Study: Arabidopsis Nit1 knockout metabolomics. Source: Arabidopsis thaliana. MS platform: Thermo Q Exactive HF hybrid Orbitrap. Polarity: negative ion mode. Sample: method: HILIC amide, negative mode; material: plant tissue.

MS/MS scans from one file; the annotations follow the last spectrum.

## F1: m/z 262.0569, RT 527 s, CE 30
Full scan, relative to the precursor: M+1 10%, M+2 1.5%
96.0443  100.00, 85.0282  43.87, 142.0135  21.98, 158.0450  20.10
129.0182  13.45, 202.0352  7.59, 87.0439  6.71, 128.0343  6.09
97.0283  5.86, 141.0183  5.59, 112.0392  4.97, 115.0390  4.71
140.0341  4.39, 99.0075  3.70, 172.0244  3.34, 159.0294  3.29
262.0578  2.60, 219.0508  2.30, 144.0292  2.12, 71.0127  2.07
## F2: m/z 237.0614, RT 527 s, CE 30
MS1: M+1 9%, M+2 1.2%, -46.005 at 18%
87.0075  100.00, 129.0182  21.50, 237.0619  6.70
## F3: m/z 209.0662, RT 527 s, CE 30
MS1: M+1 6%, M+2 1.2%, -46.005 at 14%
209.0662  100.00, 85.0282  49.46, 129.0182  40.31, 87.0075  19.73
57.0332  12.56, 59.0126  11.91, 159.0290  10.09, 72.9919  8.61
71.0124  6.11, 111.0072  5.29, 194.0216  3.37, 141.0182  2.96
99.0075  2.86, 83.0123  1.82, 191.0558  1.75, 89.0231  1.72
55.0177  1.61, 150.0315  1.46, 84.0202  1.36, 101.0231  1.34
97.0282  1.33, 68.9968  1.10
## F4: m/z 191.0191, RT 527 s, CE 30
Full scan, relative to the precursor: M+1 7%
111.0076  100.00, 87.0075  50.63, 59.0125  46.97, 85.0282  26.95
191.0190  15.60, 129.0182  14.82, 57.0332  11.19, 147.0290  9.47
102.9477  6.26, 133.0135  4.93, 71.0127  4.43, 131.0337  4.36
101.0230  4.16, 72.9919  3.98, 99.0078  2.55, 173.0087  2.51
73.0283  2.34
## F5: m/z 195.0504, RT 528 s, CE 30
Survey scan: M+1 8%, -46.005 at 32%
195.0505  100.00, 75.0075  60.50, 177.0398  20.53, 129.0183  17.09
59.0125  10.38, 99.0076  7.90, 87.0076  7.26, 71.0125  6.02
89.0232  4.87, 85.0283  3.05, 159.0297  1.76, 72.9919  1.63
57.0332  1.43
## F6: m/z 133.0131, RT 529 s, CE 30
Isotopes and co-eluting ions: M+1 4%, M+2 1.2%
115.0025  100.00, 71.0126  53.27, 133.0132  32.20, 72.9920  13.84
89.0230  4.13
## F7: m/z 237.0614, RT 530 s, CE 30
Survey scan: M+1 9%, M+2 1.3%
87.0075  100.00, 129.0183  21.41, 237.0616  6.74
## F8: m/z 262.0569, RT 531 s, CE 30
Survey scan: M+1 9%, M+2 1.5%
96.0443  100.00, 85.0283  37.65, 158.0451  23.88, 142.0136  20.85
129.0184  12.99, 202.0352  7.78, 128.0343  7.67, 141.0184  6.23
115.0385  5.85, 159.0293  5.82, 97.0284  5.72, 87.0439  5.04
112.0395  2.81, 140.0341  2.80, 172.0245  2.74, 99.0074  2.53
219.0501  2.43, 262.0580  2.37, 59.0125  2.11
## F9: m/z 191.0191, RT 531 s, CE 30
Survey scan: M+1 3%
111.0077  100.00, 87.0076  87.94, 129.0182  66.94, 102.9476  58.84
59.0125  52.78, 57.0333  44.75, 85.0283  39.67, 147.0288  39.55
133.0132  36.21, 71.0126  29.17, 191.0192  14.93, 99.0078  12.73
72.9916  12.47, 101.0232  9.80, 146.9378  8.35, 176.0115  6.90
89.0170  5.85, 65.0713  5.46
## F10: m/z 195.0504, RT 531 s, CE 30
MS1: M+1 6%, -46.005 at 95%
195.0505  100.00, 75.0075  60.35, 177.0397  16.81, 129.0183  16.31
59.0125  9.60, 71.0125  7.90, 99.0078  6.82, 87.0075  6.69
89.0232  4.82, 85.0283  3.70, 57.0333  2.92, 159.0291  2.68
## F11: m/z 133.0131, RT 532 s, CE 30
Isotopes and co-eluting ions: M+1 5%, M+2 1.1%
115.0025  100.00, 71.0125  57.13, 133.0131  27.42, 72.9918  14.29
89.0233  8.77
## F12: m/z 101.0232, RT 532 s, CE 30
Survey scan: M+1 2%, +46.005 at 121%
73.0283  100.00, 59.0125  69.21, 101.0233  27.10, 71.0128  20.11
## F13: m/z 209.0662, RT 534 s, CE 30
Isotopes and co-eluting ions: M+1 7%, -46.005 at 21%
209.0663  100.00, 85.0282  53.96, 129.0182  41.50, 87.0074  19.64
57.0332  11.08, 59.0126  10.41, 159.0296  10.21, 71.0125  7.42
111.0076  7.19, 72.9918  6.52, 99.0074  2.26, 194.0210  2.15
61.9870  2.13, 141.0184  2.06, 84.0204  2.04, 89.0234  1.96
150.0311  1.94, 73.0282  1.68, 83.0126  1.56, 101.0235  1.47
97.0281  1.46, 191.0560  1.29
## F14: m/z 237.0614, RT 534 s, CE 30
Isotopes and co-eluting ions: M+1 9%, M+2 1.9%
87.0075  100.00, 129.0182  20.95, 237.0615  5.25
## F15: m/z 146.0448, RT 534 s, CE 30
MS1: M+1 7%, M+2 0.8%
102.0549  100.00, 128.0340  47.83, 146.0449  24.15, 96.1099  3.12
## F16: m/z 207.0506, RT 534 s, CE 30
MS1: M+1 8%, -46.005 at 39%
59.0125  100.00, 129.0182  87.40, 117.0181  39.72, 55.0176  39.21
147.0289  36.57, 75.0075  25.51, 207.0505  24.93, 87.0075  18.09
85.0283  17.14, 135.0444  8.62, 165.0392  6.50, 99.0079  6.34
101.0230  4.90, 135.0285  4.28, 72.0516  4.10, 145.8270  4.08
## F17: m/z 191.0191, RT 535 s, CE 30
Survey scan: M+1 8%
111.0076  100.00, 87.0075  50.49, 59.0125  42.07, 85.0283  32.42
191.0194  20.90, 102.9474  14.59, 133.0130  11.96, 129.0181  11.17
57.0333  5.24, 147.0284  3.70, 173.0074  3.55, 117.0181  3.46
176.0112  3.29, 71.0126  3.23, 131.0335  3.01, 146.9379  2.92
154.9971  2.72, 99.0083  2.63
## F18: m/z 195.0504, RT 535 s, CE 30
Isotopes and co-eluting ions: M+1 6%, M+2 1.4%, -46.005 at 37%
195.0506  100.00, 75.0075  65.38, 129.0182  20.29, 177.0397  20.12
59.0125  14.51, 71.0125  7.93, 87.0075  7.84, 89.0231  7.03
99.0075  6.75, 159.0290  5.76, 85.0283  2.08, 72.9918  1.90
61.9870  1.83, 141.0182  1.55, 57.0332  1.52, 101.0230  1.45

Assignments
F1 (262.0569): Ion C9H12NO8-, likely [M-H]- of C9H13NO8; structure open.
Candidates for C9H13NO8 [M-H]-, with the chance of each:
  Ascorbalamic acid, O=C(O)C1CC(O)(C2(O)OCC(O)C2O)C(=O)N1 (0.27)
  O=C1NC(=O)C(C2OC(CO)C(O)C(O)C2O)O1 (0.05)
  none of these (0.68)
Annotated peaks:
  m/z 202.0352 C7H8NO6- (loss of C2H4O2)
  m/z 158.0450 C6H8NO4-
  m/z 142.0135 C5H4NO4-
  m/z 141.0183 C6H5O4-
  m/z 140.0341 C6H6NO3-
  m/z 129.0182 C5H5O4-
  m/z 128.0343 C5H6NO3-
  m/z 115.0390 C5H7O3-
  m/z 112.0392 C5H6NO2-
  m/z 97.0283 C5H5O2-
  m/z 96.0443 C5H6NO-
  m/z 87.0439 C4H7O2-
  m/z 85.0282 C4H5O2-
F2 (237.0614): The ion is C8H13O8-. (p = 1.00).
Annotated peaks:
  m/z 237.0619 C8H13O8- (precursor)
  m/z 129.0182 C5H5O4-
  m/z 87.0075 C3H3O3-
F3 (209.0662): The ion is C7H13O7-. (p = 1.00).
Annotated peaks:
  m/z 209.0662 C7H13O7- (precursor)
  m/z 159.0290 C6H7O5- (loss of CH6O2)
  m/z 141.0182 C6H5O4- (loss of CH8O3)
  m/z 129.0182 C5H5O4- (loss of C2H8O3)
  m/z 111.0072 C5H3O3- (loss of C2H10O4)
  m/z 99.0075 C4H3O3-
  m/z 87.0075 C3H3O3-
  m/z 85.0282 C4H5O2-
  m/z 72.9919 C2HO3-
  m/z 71.0124 C3H3O2-
  m/z 59.0126 C2H3O2-
  m/z 57.0332 C3H5O-
F4 (191.0191): Ion C6H7O7-, likely [M-H]- of C6H8O7; structure open. (p = 1.00).
Candidates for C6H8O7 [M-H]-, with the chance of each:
  Citric acid, O=C(O)CC(O)(CC(=O)O)C(=O)O (0.44)
  Isocitric acid, O=C(O)CC(C(=O)O)C(O)C(=O)O (0.08)
  2,3,4,5-tetrahydroxy-6-oxohex-2-enoic acid, O=CC(O)C(O)C(O)=C(O)C(=O)O (0.07)
  none of these (0.41)
Annotated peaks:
  m/z 191.0190 C6H7O7- (precursor)
  m/z 147.0290 C5H7O5- (loss of CO2)
  m/z 133.0135 C4H5O5- (loss of C2H2O2)
  m/z 129.0182 C5H5O4- (loss of CH2O3)
  m/z 111.0076 C5H3O3- (loss of CH4O4)
  m/z 101.0230 C4H5O3- (loss of C2H2O4)
  m/z 87.0075 C3H3O3-
  m/z 85.0282 C4H5O2-
  m/z 71.0127 C3H3O2-
  m/z 59.0125 C2H3O2-
  m/z 57.0332 C3H5O-
F5 (195.0504): Tentative: Gluconic acid (C6H12O7, [M-H]-), O=C(O)C(O)C(O)C(O)C(O)CO, or a close isomer.
Annotated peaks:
  m/z 195.0505 C6H11O7- (precursor)
  m/z 177.0398 C6H9O6- (loss of H2O)
  m/z 129.0183 C5H5O4- (loss of CH6O3)
  m/z 99.0076 C4H3O3- (loss of C2H8O4)
  m/z 89.0232 C3H5O3-
  m/z 87.0076 C3H3O3-
  m/z 85.0283 C4H5O2-
  m/z 75.0075 C2H3O3-
  m/z 72.9919 C2HO3-
  m/z 71.0125 C3H3O2-
  m/z 59.0125 C2H3O2-
  m/z 57.0332 C3H5O-
F6 (133.0131): The ion is C4H5O5-. (p = 0.92).
Annotated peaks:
  m/z 133.0132 C4H5O5- (precursor)
  m/z 115.0025 C4H3O4- (loss of H2O)
  m/z 89.0230 C3H5O3- (loss of CO2)
  m/z 72.9920 C2HO3- (loss of C2H4O2)
  m/z 71.0126 C3H3O2- (loss of CH2O3)
F7 (237.0614): The ion is C8H13O8-.
Annotated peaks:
  m/z 237.0616 C8H13O8- (precursor)
  m/z 129.0183 C5H5O4-
  m/z 87.0075 C3H3O3-
F8 (262.0569): Ion C9H12NO8-, likely [M-H]- of C9H13NO8; structure open.
Candidates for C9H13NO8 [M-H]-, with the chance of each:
  Ascorbalamic acid, O=C(O)C1CC(O)(C2(O)OCC(O)C2O)C(=O)N1 (0.27)
  O=C1NC(=O)C(C2OC(CO)C(O)C(O)C2O)O1 (0.05)
  none of these (0.68)
Annotated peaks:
  m/z 202.0352 C7H8NO6- (loss of C2H4O2)
  m/z 159.0293 C6H7O5-
  m/z 158.0451 C6H8NO4-
  m/z 142.0136 C5H4NO4-
  m/z 141.0184 C6H5O4-
  m/z 129.0184 C5H5O4-
  m/z 128.0343 C5H6NO3-
  m/z 115.0385 C5H7O3-
  m/z 97.0284 C5H5O2-
  m/z 96.0443 C5H6NO-
  m/z 87.0439 C4H7O2-
  m/z 85.0283 C4H5O2-
F9 (191.0191): The ion is C6H7O7-.
Candidates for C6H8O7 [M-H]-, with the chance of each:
  Citric acid, O=C(O)CC(O)(CC(=O)O)C(=O)O (0.30)
  galactaro-1,5-lactone, O=C1OC(C(=O)O)C(O)C(O)C1O (0.12)
  5-dehydro-4-deoxy-glucaric acid, O=C(O)C(=O)CC(O)C(O)C(=O)O (0.06)
  Glucaro-1,4-lactone, O=C1OC(C(O)C(=O)O)C(O)C1O (0.05)
  O=CC(O)C(O)(CC(=O)O)C(=O)O (in silico) (0.05)
  none of these (0.42)
Annotated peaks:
  m/z 191.0192 C6H7O7- (precursor)
  m/z 147.0288 C5H7O5- (loss of CO2)
  m/z 133.0132 C4H5O5- (loss of C2H2O2)
  m/z 129.0182 C5H5O4- (loss of CH2O3)
  m/z 111.0077 C5H3O3- (loss of CH4O4)
  m/z 101.0232 C4H5O3- (loss of C2H2O4)
  m/z 99.0078 C4H3O3- (loss of C2H4O4)
  m/z 87.0076 C3H3O3-
  m/z 85.0283 C4H5O2-
  m/z 72.9916 C2HO3-
  m/z 71.0126 C3H3O2-
  m/z 59.0125 C2H3O2-
  m/z 57.0333 C3H5O-
F10 (195.0504): C6H12O7, [M-H]-: Gluconic acid or an isomer (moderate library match). O=C(O)C(O)C(O)C(O)C(O)CO. (Organic oxygen compounds / Organooxygen compounds).
Annotated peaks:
  m/z 195.0505 C6H11O7- (precursor)
  m/z 177.0397 C6H9O6- (loss of H2O)
  m/z 159.0291 C6H7O5- (loss of 2 H2O)
  m/z 129.0183 C5H5O4- (loss of CH6O3)
  m/z 99.0078 C4H3O3- (loss of C2H8O4)
  m/z 89.0232 C3H5O3-
  m/z 87.0075 C3H3O3-
  m/z 85.0283 C4H5O2-
  m/z 75.0075 C2H3O3-
  m/z 71.0125 C3H3O2-
  m/z 59.0125 C2H3O2-
  m/z 57.0333 C3H5O-
F11 (133.0131): The ion is C4H5O5-.
Annotated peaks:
  m/z 133.0131 C4H5O5- (precursor)
  m/z 115.0025 C4H3O4- (loss of H2O)
  m/z 89.0233 C3H5O3- (loss of CO2)
  m/z 72.9918 C2HO3- (loss of C2H4O2)
  m/z 71.0125 C3H3O2- (loss of CH2O3)
F12 (101.0232): The ion is C4H5O3-. (p = 0.91).
Annotated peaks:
  m/z 101.0233 C4H5O3- (precursor)
  m/z 73.0283 C3H5O2- (loss of CO)
  m/z 71.0128 C3H3O2- (loss of CH2O)
  m/z 59.0125 C2H3O2- (loss of C2H2O)
F13 (209.0662): The ion is C7H13O7-.
Annotated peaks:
  m/z 209.0663 C7H13O7- (precursor)
  m/z 129.0182 C5H5O4- (loss of C2H8O3)
  m/z 111.0076 C5H3O3- (loss of C2H10O4)
  m/z 99.0074 C4H3O3-
  m/z 87.0074 C3H3O3-
  m/z 85.0282 C4H5O2-
  m/z 72.9918 C2HO3-
  m/z 71.0125 C3H3O2-
  m/z 59.0126 C2H3O2-
  m/z 57.0332 C3H5O-
F14 (237.0614): The ion is C8H13O8-. May be an in-source fragment.
Annotated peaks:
  m/z 237.0615 C8H13O8- (precursor)
  m/z 129.0182 C5H5O4-
  m/z 87.0075 C3H3O3-
F15 (146.0448): Ion C5H8NO4-, likely [M-H]- of C5H9NO4; structure open.
Candidates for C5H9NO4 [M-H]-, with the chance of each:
  glutamic acid, NC(CCC(=O)O)C(=O)O (0.22)
  threo-beta-Methylaspartic acid, CC(C(=O)O)C(N)C(=O)O (0.05)
  3-Aminopentanedioic acid, NC(CC(=O)O)CC(=O)O (0.04)
  none of these (0.69)
Annotated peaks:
  m/z 146.0449 C5H8NO4- (precursor)
  m/z 128.0340 C5H6NO3- (loss of H2O)
  m/z 102.0549 C4H8NO2- (loss of CO2)
F16 (207.0506): The ion is C7H11O7-.
Annotated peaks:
  m/z 207.0505 C7H11O7- (precursor)
  m/z 165.0392 C5H9O6- (loss of C2H2O)
  m/z 147.0289 C5H7O5- (loss of C2H4O2)
  m/z 135.0285 C4H7O5- (loss of C3H4O2)
  m/z 129.0182 C5H5O4- (loss of C2H6O3)
  m/z 117.0181 C4H5O4- (loss of C3H6O3)
  m/z 101.0230 C4H5O3-
  m/z 99.0079 C4H3O3-
  m/z 87.0075 C3H3O3-
  m/z 85.0283 C4H5O2-
  m/z 75.0075 C2H3O3-
  m/z 59.0125 C2H3O2-
  m/z 55.0176 C3H3O-
F17 (191.0191): Ion C6H7O7-, likely [M-H]- of C6H8O7; structure open. (p = 0.98).
Candidates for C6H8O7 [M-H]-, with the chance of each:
  Citric acid, O=C(O)CC(O)(CC(=O)O)C(=O)O (0.44)
  Isocitric acid, O=C(O)CC(C(=O)O)C(O)C(=O)O (0.08)
  2,3,4,5-tetrahydroxy-6-oxohex-2-enoic acid, O=CC(O)C(O)C(O)=C(O)C(=O)O (0.07)
  none of these (0.41)
Annotated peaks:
  m/z 191.0194 C6H7O7- (precursor)
  m/z 133.0130 C4H5O5- (loss of C2H2O2)
  m/z 129.0181 C5H5O4- (loss of CH2O3)
  m/z 111.0076 C5H3O3- (loss of CH4O4)
  m/z 87.0075 C3H3O3-
  m/z 85.0283 C4H5O2-
  m/z 59.0125 C2H3O2-
  m/z 57.0333 C3H5O-
F18 (195.0504): Level 3: C6H12O7 | [M-H]- | Gluconic acid or isomer | O=C(O)C(O)C(O)C(O)C(O)CO.
Annotated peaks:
  m/z 195.0506 C6H11O7- (precursor)
  m/z 177.0397 C6H9O6- (loss of H2O)
  m/z 159.0290 C6H7O5- (loss of 2 H2O)
  m/z 129.0182 C5H5O4- (loss of CH6O3)
  m/z 99.0075 C4H3O3- (loss of C2H8O4)
  m/z 89.0231 C3H5O3-
  m/z 87.0075 C3H3O3-
  m/z 85.0283 C4H5O2-
  m/z 75.0075 C2H3O3-
  m/z 72.9918 C2HO3-
  m/z 71.0125 C3H3O2-
  m/z 59.0125 C2H3O2-
  m/z 57.0332 C3H5O-
